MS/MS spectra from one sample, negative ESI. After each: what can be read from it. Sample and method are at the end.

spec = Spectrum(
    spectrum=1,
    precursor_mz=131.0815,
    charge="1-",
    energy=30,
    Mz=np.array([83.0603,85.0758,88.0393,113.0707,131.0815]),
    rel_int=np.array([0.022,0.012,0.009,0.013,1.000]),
    label=["C4H7N2-","C4H9N2-","C3H6NO2-","C5H9N2O-","C5H11N2O2- (precursor)"]
)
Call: The ion is C5H11N2O2-. Likely class: Carboxylic acids and derivatives. It comes off at 9.4 min.

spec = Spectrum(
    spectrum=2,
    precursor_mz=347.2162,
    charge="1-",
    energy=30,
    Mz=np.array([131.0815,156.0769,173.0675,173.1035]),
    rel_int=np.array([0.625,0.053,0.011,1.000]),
    label=["C5H11N2O2-","C6H10N3O2-","","C6H13N4O2-"]
)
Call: The ion is C12H27N8O4-. Likely class: Carboxylic acids and derivatives. It comes off at 9.4 min.

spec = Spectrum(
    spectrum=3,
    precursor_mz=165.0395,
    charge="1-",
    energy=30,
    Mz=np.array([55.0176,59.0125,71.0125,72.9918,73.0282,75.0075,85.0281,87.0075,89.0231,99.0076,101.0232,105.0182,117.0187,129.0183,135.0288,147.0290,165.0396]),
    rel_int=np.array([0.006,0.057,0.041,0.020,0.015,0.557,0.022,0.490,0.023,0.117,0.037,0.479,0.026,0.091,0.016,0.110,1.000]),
    label=["","C2H3O2-","C3H3O2-","","","C2H3O3-","C4H5O2-","C3H3O3-","C3H5O3-","C4H3O3-","C4H5O3-","C3H5O4-","C4H5O4-","C5H5O4-","","C5H7O5-","C5H9O6- (precursor)"]
)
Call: The ion is C5H9O6-. Likely class: Organooxygen compounds. It comes off at 9.4 min.

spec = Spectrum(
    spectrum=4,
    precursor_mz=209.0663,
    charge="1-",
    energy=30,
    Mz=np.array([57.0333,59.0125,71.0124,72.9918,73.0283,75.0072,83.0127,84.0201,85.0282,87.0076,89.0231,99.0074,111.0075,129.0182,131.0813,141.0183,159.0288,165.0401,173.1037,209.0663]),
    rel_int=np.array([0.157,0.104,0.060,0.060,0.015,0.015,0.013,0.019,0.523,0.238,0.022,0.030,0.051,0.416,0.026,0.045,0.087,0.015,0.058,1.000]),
    label=["C3H5O-","C2H3O2-","C3H3O2-","C2HO3-","","","","","C4H5O2-","C3H3O3-","C3H5O3-","C4H3O3-","C5H3O3-","C5H5O4-","","C6H5O4-","C6H7O5-","","","C7H13O7- (precursor)"]
)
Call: The ion is C7H13O7-. It comes off at 9.4 min.

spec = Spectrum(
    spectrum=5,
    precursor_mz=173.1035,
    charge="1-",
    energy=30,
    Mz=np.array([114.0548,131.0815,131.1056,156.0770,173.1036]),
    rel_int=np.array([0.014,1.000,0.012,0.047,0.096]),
    label=["","C5H11N2O2-","","C6H10N3O2-","C6H13N4O2- (precursor)"]
)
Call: [M-H]- of C6H14N4O2: Arginine, NC(N)=NCCCC(N)C(=O)O. Likely class: Carboxylic acids and derivatives. It comes off at 9.4 min.
Chance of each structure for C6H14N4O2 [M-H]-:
- 0.92 Arginine, NC(N)=NCCCC(N)C(=O)O
- 0.08 none of these

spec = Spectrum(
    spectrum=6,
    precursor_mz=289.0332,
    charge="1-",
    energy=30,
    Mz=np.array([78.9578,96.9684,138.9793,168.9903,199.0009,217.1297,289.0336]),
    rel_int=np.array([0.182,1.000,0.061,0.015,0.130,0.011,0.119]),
    label=["O3P-","H2O4P-","C2H4O5P-","","C4H8O7P-","","C7H14O10P- (precursor)"]
)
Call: Ion C7H14O10P-, likely [M-H]- of C7H15O10P; structure open. Likely class: Organooxygen compounds. It comes off at 9.6 min.
Chance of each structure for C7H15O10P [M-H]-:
- 0.11 O=CC(O)C(O)C(O)C(O)C(O)COP(=O)(O)O
- 0.06 O=P(O)(O)OCC1OC(O)(CO)C(O)C(O)C1O
- 0.83 none of these

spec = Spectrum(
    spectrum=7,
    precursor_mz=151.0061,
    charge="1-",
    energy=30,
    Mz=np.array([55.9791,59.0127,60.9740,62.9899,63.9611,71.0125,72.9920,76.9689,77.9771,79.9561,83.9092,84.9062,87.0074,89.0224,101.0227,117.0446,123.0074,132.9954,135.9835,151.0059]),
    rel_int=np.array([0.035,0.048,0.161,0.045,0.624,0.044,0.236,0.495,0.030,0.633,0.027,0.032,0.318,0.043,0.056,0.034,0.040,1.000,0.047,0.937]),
    label=["","C2H3O2-","CHOS-","CH3OS-","","C3H3O2-","C2HO3-","CHO2S-","","","","","C3H3O3-","C3H5O3-","C4H5O3-","","","C4H5O3S-","","C4H7O4S- (precursor)"]
)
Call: Best ion formula, uncertain: C4H7O4S-. It comes off at 9.6 min.

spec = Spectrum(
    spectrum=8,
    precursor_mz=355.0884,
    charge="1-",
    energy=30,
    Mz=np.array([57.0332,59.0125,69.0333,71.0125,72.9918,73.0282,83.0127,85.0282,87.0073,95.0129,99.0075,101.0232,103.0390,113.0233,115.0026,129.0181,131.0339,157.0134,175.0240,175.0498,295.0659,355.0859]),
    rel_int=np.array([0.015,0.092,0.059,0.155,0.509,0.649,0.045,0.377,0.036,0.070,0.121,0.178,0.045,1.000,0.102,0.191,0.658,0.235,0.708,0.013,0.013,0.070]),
    label=["","C2H3O2-","C4H5O-","C3H3O2-","C2HO3-","C3H5O2-","C4H3O2-","C4H5O2-","","C5H3O2-","C4H3O3-","C4H5O3-","C4H7O3-","C5H5O3-","C4H3O4-","C5H5O4-","C5H7O4-","C6H5O5-","C6H7O6-","","","C12H19O12- (precursor)"]
)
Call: Ion C12H19O12-, likely [M-H]- of C12H20O12; structure open. It comes off at 9.7 min.

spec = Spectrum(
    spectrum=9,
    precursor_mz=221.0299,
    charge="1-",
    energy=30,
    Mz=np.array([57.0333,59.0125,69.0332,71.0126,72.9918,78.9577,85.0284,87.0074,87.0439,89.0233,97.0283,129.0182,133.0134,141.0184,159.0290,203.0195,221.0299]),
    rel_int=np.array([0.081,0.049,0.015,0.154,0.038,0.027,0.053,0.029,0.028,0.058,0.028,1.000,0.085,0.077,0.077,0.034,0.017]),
    label=["C3H5O-","C2H3O2-","","C3H3O2-","","","C4H5O2-","","","C3H5O3-","","C5H5O4-","C4H5O5-","C6H5O4-","C6H7O5-","","C7H9O8- (precursor)"]
)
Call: The ion is C7H9O8-. It comes off at 9.7 min.

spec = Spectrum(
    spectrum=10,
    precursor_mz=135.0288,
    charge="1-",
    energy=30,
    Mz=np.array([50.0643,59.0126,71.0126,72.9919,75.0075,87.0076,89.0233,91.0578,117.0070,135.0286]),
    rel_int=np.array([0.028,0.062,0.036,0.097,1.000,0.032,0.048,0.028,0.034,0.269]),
    label=["","C2H3O2- acetate or sugar cross-ring ion","C3H3O2-","C2HO3-","C2H3O3-","C3H3O3-","C3H5O3-","","","C4H7O5- (precursor)"]
)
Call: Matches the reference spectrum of Threonic acid. Formula C4H8O5, ion [M-H]-, structure O=C(O)C(O)C(O)CO. Belongs to Organic oxygen compounds / Organooxygen compounds. It comes off at 9.7 min.

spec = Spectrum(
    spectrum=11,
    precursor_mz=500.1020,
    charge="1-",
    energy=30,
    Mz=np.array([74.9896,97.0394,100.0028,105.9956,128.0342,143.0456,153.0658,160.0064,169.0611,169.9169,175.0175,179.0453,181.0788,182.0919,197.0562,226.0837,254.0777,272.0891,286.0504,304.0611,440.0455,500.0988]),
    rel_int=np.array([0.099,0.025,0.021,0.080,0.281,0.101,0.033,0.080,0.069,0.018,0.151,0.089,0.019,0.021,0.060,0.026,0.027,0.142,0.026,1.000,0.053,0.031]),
    label=["C2H3OS-","","","C2H4NO2S-","C5H6NO3-","C5H7N2O3-","","C5H6NO3S-","C7H9N2O3-","","","C8H7N2O3-","","","C8H9N2O4-","","","","","","","C16H26N3O11S2- (precursor)"]
)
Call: Ion C16H26N3O11S2-, likely [M-H]- of C16H27N3O11S2; structure open. It comes off at 9.7 min.
Chance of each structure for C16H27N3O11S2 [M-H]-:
- 0.23 NC(CCC(=O)NC(CSSC1OC(CO)C(O)C(O)C1O)C(=O)NCC(=O)O)C(=O)O (in silico)
- 0.77 none of these

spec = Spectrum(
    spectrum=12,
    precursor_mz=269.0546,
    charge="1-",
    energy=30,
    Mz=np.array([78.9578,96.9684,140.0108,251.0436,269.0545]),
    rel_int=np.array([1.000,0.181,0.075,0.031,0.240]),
    label=["O3P-","H2O4P-","C2H7NO4P-","","C7H14N2O7P- (precursor)"]
)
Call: Ion C7H14N2O7P-, likely [M-H]- of C7H15N2O7P; structure open. Likely class: Carboxylic acids and derivatives. It comes off at 9.8 min.
Chance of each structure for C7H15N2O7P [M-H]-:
- 0.18 NC(CCC(=O)NCCOP(=O)(O)O)C(=O)O (in silico)
- 0.82 none of these

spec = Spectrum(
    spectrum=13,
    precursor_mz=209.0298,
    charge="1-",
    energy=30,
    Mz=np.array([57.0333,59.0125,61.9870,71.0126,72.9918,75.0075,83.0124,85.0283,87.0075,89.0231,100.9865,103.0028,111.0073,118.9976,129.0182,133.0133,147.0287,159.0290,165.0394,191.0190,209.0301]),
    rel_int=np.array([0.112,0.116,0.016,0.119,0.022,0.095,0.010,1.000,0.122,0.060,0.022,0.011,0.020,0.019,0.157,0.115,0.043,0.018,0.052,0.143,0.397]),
    label=["C3H5O-","C2H3O2- acetate or sugar cross-ring ion","","C3H3O2-","C2HO3-","C2H3O3-","","C4H5O2-","C3H3O3-","C3H5O3-","","C3H3O4-","","","C5H5O4-","C4H5O5- from *C(O)C(O)C(O)C(=O)O","C5H7O5-","","","C6H7O7-","C6H9O8- (precursor)"]
)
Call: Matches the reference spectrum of Mucic acid. Formula C6H10O8, ion [M-H]-, structure O=C(O)C(O)C(O)C(O)C(O)C(=O)O. (Organic oxygen compounds > Organooxygen compounds). It comes off at 9.8 min.

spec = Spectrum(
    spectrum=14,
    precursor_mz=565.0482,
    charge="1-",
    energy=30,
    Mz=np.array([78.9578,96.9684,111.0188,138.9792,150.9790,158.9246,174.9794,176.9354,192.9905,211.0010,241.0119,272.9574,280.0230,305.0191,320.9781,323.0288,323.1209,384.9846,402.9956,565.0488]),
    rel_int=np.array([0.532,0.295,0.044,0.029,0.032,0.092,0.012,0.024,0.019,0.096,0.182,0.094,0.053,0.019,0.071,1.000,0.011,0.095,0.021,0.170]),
    label=["O3P-","H2O4P-","C4H3N2O2-","C2H4O5P-","C3H4O5P-","","C5H4O5P-","","C4H7N2O3P2-","","","","","","","","","","","C15H23N2O17P2- (precursor)"]
)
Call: Level 2: Uridine diphosphate glucose | C15H24N2O17P2 | [M-H]- | n1(C2OC(COP(=O)(O)OP(=O)(O)OC3OC(CO)C(O)C(O)C3O)C(O)C2O)ccc(O)nc1=O A positional isomer or stereoisomer could give the same spectrum. Class: Nucleosides, nucleotides, and analogues > Pyrimidine nucleotides. It comes off at 10.0 min.

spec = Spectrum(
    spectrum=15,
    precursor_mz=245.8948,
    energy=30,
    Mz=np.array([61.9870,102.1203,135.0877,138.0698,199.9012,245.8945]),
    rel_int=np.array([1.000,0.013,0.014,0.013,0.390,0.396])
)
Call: No confident match or formula. It comes off at 10.7 min.

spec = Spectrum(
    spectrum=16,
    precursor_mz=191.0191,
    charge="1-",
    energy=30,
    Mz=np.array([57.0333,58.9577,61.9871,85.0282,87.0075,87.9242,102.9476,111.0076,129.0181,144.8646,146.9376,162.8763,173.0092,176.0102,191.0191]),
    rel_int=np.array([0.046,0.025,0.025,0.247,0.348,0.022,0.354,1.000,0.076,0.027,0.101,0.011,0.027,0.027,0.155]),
    label=["C3H5O-","","","C4H5O2-","C3H3O3-","","","C5H3O3-","C5H5O4-","","","","","","C6H7O7- (precursor)"]
)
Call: Citric acid, C6H8O7, [M-H]-, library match (level 2). SMILES O=C(O)CC(O)(CC(=O)O)C(=O)O. Compound class: Carboxylic acids and derivatives. It comes off at 11.0 min.

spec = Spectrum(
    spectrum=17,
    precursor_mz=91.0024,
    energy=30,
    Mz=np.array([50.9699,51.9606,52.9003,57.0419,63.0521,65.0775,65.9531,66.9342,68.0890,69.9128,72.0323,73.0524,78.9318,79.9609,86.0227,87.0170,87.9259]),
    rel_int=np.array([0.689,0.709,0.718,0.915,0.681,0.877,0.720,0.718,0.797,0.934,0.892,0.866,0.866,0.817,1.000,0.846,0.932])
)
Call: Unassigned. It comes off at 11.3 min.

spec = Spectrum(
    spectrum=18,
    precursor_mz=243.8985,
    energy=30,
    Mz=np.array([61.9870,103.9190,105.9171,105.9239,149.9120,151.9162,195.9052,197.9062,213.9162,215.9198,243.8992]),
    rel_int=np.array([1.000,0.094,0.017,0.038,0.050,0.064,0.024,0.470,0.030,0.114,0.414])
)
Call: No annotation. It comes off at 11.7 min.

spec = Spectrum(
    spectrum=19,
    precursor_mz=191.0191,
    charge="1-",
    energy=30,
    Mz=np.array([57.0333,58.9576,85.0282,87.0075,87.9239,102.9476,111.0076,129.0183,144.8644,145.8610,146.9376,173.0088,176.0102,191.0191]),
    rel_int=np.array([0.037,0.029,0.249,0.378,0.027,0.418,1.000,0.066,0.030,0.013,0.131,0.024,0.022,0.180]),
    label=["C3H5O-","","C4H5O2-","C3H3O3-","","","C5H3O3-","C5H5O4-","","","","C6H5O6-","","C6H7O7- (precursor)"]
)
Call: Citric acid, C6H8O7, [M-H]-, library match (level 2). SMILES O=C(O)CC(O)(CC(=O)O)C(=O)O. (Organic acids and derivatives > Carboxylic acids and derivatives). It comes off at 11.8 min.

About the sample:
Sample origin: Arabidopsis thaliana
Acquired on: Thermo Q Exactive HF hybrid Orbitrap
Material: plant tissue
Method: HILIC amide, negative mode
Data set: Arabidopsis Nit1 knockout metabolomics
